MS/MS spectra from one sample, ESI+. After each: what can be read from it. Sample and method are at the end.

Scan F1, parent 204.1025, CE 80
55.0544  56% C4H7+; 57.0336  26% C3H5O+; 68.0497  54% C4H6N+; 69.0339  27% C4H5O+; 69.0701  26% C5H9+; 70.0653  35% C4H8N+; 79.0545  26% C6H7+; 80.0496  19% C5H6N+; 84.0445  100% C4H6NO+; 91.0545  48% C7H7+; 96.0445  20% C5H6NO+; 98.0604  24% C5H8NO+; 103.0548  24% C8H7+; 105.0701  34% C8H9+; 106.0735  24%; 119.0858  21% C9H11+; 130.0657  21% C9H8N+; 152.9073  20%
Call: Ion formula C12H14NO2+; adduct and structure open.

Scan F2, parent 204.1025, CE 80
55.0544  64% C4H7+; 56.0496  39% C3H6N+; 57.0336  33% C3H5O+; 67.0545  25% C5H7+; 68.0497  42% C4H6N+; 70.0653  42% C4H8N+; 82.0655  31% C5H8N+; 84.0446  100% C4H6NO+; 84.0810  30% C5H10N+; 91.0546  54% C7H7+; 96.0446  35% C5H6NO+; 98.0603  30% C5H8NO+; 105.0702  46% C8H9+; 129.0655  24%; 130.0655  58% C9H8N+; 143.0734  26% C10H9N+•; 144.0810  35% C10H10N+; 158.0606  28% C10H8NO+
Call: Ion formula C12H14NO2+; adduct and structure open.

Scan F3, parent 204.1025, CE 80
55.0544  27% C4H7+; 56.0498  18% C3H6N+; 57.0337  20% C3H5O+; 67.0545  19% C5H7+; 68.0497  35% C4H6N+; 69.0336  19% C4H5O+; 70.0655  22% C4H8N+; 79.0544  16% C6H7+; 80.0497  16% C5H6N+; 84.0445  100% C4H6NO+; 91.0546  34% C7H7+; 92.0579  31%; 94.0654  15% C6H8N+; 103.0546  16% C8H7+; 105.0702  27% C8H9+; 126.0557  16% C6H8NO2+; 130.0654  26% C9H8N+; 158.0611  17% C10H8NO+
Call: Ion formula C12H14NO2+; adduct and structure open.

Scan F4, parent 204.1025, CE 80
55.0544  32% C4H7+; 56.0496  15% C3H6N+; 57.0337  18% C3H5O+; 67.0545  21% C5H7+; 68.0498  33% C4H6N+; 70.0653  29% C4H8N+; 79.0546  16% C6H7+; 84.0446  100% C4H6NO+; 84.8703  12%; 91.0546  27% C7H7+; 92.0579  17%; 95.0605  13%; 96.0447  23% C5H6NO+; 105.0700  18% C8H9+; 110.0605  12% C6H8NO+; 130.0658  13% C9H8N+; 130.0745  12%; 158.0605  17% C10H8NO+
Call: Ion formula C12H14NO2+; adduct and structure open.

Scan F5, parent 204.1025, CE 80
55.0181  26% C3H3O+; 55.0544  44% C4H7+; 67.0544  23% C5H7+; 68.0497  56% C4H6N+; 70.0653  27% C4H8N+; 79.0547  31% C6H7+; 82.0655  36% C5H8N+; 84.0446  100% C4H6NO+; 84.0810  24% C5H10N+; 91.0545  47% C7H7+; 94.0654  24% C6H8N+; 96.0448  35% C5H6NO+; 105.0701  39% C8H9+; 115.0547  24% C9H7+; 130.0659  28% C9H8N+; 132.0813  23% C9H10N+; 143.0737  23% C10H9N+•; 144.0812  21% C10H10N+
Call: Ion formula C12H14NO2+; adduct and structure open.

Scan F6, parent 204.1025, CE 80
55.0181  15% C3H3O+; 55.0544  34% C4H7+; 56.0496  19% C3H6N+; 57.0337  16% C3H5O+; 67.0544  15% C5H7+; 68.0498  24% C4H6N+; 69.0338  18% C4H5O+; 70.0653  19% C4H8N+; 79.0544  17% C6H7+; 82.0653  16% C5H8N+; 84.0446  100% C4H6NO+; 91.0545  27% C7H7+; 96.0446  26% C5H6NO+; 105.0703  14% C8H9+; 106.0734  20%; 114.0554  21% C5H8NO2+; 132.0813  17% C9H10N+; 144.0809  14% C10H10N+
Call: Ion formula C12H14NO2+; adduct and structure open.

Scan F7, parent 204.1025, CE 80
55.0544  48% C4H7+; 56.0496  33% C3H6N+; 57.0336  22% C3H5O+; 67.0545  30% C5H7+; 68.0497  41% C4H6N+; 70.0654  30% C4H8N+; 82.0651  20% C5H8N+; 84.0445  100% C4H6NO+; 91.0544  32% C7H7+; 92.0577  19%; 98.0602  25% C5H8NO+; 103.0548  21% C8H7+; 105.0701  33% C8H9+; 106.0735  22%; 110.0604  16% C6H8NO+; 144.0814  20% C10H10N+; 154.0304  17%; 154.0740  19%
Call: Ion formula C12H14NO2+; adduct and structure open.

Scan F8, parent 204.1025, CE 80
55.0180  24% C3H3O+; 55.0545  52% C4H7+; 56.0497  21% C3H6N+; 57.0337  28% C3H5O+; 67.0545  31% C5H7+; 68.0497  22% C4H6N+; 68.0577  23%; 69.0338  22% C4H5O+; 81.0700  21% C6H9+; 84.0446  100% C4H6NO+; 84.0810  26% C5H10N+; 91.0544  45% C7H7+; 96.0445  22% C5H6NO+; 98.0605  24% C5H8NO+; 103.0546  26% C8H7+; 105.0702  25% C8H9+; 130.0657  37% C9H8N+; 158.0607  25% C10H8NO+
Call: Ion formula C12H14NO2+; adduct and structure open.
Possible structures for C12H13NO2 [M+H]+ (probability): O=C1CCC2OCC(c3ccccc3)N12, p=0.32; 6-methyl-2-phenyl-4-oxa-1-azabicyclo[3.2.0]heptan-7-one, CC1C(=O)N2C(c3ccccc3)COC12, p=0.03; something else, p=0.65

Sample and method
Acquired on: Thermo Orbitrap Exploris 480
Extract: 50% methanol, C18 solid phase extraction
Material: feces
Clinical group: healthy control
This injection: chromatography: Reversed phase; CORTECS UPLC T3 (50 x 2.1mm, 1.6um); sample source: Fecal sample; condition: Control
Project: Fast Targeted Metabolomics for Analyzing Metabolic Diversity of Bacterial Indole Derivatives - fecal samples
